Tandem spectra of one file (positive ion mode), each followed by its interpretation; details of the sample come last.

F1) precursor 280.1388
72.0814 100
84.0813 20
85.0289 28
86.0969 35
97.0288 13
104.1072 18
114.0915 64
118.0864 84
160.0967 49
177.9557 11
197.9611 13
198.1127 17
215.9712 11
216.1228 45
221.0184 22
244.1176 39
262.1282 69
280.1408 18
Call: Likely formula C11H21NO7 ([M+H]+, ion C11H22NO7+). RT = 33 s.
Possible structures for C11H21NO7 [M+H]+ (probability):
CC(C)C(NC(C=O)C(O)C(O)C(O)CO)C(=O)O 15%
N-(1-deoxy-fructopyranos-1-yl)-valine betaine, CC(C)C(NCC1(O)OCC(O)C(O)C1O)C(=O)O 10%
CC(C)C(NCC(=O)C(O)C(O)C(O)CO)C(=O)O 7%
N-(1-Deoxy-1-fructosyl)valine, CC(C)C(NCC1(O)OC(CO)C(O)C1O)C(=O)O 5%
CC(C)C(NC1OC(CO)C(O)C(O)C1O)C(=O)O 4%
something else 59%

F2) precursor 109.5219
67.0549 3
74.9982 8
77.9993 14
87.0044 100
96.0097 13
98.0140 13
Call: No confident match or formula. RT = 296 s

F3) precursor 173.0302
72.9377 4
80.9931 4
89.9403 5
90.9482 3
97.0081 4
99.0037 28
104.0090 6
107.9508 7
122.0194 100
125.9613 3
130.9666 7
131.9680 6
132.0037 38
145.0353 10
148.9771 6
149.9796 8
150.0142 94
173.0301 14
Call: Not annotated. RT = 303 s

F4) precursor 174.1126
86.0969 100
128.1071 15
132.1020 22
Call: Likely formula C8H15NO3 ([M+H]+, ion C8H16NO3+). RT = 177 s.
Possible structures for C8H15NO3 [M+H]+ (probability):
N-acetyl-l-leucine, CC(=O)NC(CC(C)C)C(=O)O 19%
N-Acetyl-allo-isoleucine, CCC(C)C(NC(C)=O)C(=O)O 12%
N-acetyl-d-norleucine, CCCCC(NC(C)=O)C(=O)O 10%
something else 59%

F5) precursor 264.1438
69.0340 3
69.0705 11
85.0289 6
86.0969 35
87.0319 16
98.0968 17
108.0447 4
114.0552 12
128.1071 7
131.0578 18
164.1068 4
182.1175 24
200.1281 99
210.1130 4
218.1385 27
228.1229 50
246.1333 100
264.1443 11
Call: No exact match. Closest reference: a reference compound, CC(C)(C)C(N)C(=O)OCC(=O)C(O)C(O)C(O)CO ([M+H]+ 294.1547), shifted by -30.0106 (-CH2O). Formula C11H21NO6, [M+H]+. The scaffold is a hypothesis. RT = 31 s

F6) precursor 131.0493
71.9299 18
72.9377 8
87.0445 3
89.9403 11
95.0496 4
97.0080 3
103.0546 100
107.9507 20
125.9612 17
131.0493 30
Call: Putatively Cinnamic acid (C9H8O2, [M+H-H2O]+): C(=CC(=O)O)c1ccccc1. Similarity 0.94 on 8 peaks. RT = 220 s

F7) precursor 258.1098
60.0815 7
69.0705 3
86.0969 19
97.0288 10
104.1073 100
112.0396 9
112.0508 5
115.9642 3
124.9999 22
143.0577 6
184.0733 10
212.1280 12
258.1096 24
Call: Composition C8H21NO6P+; not identified further. Likely class: Glycerophospholipids. RT = 29 s

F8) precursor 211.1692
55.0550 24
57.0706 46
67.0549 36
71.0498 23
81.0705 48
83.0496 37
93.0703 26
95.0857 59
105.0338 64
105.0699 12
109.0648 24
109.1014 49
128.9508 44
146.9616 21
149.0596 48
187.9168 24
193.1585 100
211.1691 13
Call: Fragments: 193.1585 C13H21O+, 109.1014 C8H13+, 95.0857 C7H11+, 81.0705 C6H9+. Composition C13H23O2+; not identified further. RT = 292 s

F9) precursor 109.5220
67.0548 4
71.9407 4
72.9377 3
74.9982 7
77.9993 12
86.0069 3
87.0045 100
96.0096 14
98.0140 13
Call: No confident match or formula. RT = 307 s

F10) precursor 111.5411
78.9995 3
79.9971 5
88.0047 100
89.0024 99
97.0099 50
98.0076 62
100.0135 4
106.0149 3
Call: Not annotated. RT = 307 s

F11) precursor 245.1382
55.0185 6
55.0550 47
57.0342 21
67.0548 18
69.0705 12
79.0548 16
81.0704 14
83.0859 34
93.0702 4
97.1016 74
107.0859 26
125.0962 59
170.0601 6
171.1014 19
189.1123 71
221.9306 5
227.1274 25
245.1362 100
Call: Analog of Diethyl 2-methyl-3-oxosuccinate (CCOC(=O)C(=O)C(C)C(=O)OCC); mass difference +42.0470, +C3H6. Ion C12H21O5+, neutral C12H20O5. The link is tentative. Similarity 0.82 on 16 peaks. RT = 221 s

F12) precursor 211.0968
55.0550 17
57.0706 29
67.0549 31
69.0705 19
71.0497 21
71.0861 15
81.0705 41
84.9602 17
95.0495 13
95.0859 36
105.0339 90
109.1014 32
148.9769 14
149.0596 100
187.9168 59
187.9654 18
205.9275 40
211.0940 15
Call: Likely formula C11H14O4 ([M+H]+, ion C11H15O4+). RT = 134 s.
Possible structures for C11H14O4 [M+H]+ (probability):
2-(2-Hydroxyethoxy)ethyl benzoate, O=C(OCCOCCO)c1ccccc1 45%
something else 55%

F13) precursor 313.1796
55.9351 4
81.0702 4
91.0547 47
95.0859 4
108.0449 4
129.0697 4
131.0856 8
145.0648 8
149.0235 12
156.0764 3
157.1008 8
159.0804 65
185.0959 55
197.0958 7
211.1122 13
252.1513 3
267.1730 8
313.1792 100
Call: Fragments: 211.1122 C15H15O+, 185.0959 C13H13O+, 159.0804 C11H11O+, 91.0547 C7H7+. Composition C20H25O3+; not identified further. RT = 311 s

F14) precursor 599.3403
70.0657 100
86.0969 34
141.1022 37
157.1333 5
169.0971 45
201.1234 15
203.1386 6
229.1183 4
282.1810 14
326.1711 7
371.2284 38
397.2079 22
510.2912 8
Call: Fragments: 169.0971 C8H13N2O2+, 141.1022 C7H13N2O+, 86.0969 C5H12N+, 70.0657 C4H8N+. Likely formula C27H46N6O9 ([M+H]+, ion C27H47N6O9+). RT = 206 s

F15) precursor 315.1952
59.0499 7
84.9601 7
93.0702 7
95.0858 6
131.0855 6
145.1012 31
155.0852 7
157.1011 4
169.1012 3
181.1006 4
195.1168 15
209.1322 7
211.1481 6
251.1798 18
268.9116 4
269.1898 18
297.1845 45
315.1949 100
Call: Fragment formulas: 297.1845 C20H25O2+, 145.1012 C11H13+. Composition C20H27O3+; not identified further. RT = 298 s

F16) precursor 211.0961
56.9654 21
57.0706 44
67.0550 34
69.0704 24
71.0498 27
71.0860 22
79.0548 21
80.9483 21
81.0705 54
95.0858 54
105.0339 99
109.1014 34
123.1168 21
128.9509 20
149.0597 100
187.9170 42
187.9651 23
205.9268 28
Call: Likely formula C11H14O4 ([M+H]+, ion C11H15O4+). Likely class: Benzene and substituted derivatives. RT = 212 s.
Possible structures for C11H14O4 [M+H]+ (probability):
2-(2-Hydroxyethoxy)ethyl benzoate, O=C(OCCOCCO)c1ccccc1 30%
something else 70%

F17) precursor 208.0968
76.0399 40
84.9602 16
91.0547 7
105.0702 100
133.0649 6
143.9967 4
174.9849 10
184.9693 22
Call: C11H13NO3, seen as [M+H]+. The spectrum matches Phenylpropionylglycine, O=C(O)CNC(=O)CCc1ccccc1 (MSI level 2). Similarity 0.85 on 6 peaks. RT = 205 s

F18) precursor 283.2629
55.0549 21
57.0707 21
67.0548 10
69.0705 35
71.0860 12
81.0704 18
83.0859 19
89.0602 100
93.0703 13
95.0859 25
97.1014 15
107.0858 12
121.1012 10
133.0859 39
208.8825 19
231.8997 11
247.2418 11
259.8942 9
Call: Main product ions: 95.0859 C7H11+, 69.0705 C5H9+, 57.0707 C4H9+, 55.0549 C4H7+. Composition C18H35O2+; not identified further. RT = 108 s

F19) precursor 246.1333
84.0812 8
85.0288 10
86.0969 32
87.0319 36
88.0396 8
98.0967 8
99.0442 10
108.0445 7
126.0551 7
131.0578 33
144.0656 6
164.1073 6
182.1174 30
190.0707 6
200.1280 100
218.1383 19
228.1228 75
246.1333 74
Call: Composition C11H20NO5+; not identified further. RT = 34 s

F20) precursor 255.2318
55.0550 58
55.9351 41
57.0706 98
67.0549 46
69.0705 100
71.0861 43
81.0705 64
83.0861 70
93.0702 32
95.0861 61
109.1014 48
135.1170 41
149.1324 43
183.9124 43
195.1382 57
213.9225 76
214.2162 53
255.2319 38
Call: Composition C16H31O2+; not identified further. RT = 198 s

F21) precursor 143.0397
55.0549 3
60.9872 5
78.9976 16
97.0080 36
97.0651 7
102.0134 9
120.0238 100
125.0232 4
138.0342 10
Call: Not annotated. RT = 182 s

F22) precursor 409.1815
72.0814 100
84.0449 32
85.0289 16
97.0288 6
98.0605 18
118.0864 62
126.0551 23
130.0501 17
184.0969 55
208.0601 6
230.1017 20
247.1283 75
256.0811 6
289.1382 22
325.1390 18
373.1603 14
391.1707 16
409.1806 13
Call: Likely formula C16H28N2O10 ([M+H]+, ion C16H29N2O10+). RT = 43 s

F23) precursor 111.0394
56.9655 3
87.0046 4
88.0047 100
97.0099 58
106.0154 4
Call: No annotation. RT = 55 s

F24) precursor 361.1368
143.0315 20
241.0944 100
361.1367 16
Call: Likely formula C16H22N2O6 ([M+Na]+, ion C16H22N2NaO6+). RT = 37 s.
Possible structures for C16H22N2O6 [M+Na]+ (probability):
O=CC(NCCc1c[nH]c2ccc(O)cc12)C(O)C(O)C(O)CO (in silico) 14%
OCC1OC(NCCc2c[nH]c3ccc(O)cc23)C(O)C(O)C1O (in silico) 3%
something else 83%

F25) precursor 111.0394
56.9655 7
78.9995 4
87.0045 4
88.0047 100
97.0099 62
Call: Unassigned. RT = 134 s

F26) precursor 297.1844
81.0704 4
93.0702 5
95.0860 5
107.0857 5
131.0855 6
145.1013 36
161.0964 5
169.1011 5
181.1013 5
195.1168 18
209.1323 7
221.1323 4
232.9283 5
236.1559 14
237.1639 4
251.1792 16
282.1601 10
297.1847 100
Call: Main product ions: 195.1168 C15H15+, 145.1013 C11H13+. Composition C20H25O2+; not identified further. Likely class: Prenol lipids. RT = 298 s

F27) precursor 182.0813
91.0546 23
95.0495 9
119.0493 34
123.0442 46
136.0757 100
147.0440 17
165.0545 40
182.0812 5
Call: Composition C9H12NO3+; not identified further. RT = 28 s

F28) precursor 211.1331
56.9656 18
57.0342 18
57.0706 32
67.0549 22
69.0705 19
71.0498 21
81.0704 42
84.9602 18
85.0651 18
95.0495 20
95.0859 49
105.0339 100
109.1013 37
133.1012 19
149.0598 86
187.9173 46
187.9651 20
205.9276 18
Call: Fragments: 149.0598 C9H9O2+, 109.1013 C8H13+, 105.0339 C7H5O+, 95.0859 C7H11+, 81.0704 C6H9+, 57.0706 C4H9+. Likely formula C12H18O3 ([M+H]+, ion C12H19O3+). RT = 182 s

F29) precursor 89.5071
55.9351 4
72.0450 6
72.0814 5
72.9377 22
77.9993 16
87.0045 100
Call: No confident match or formula. RT = 59 s

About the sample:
MS platform: Q Exactive
Preparation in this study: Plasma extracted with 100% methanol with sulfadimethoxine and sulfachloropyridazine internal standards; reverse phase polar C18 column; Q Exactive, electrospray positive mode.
This injection: run type: pooled QC; method: polar C18, positive mode, Q Exactive
Project: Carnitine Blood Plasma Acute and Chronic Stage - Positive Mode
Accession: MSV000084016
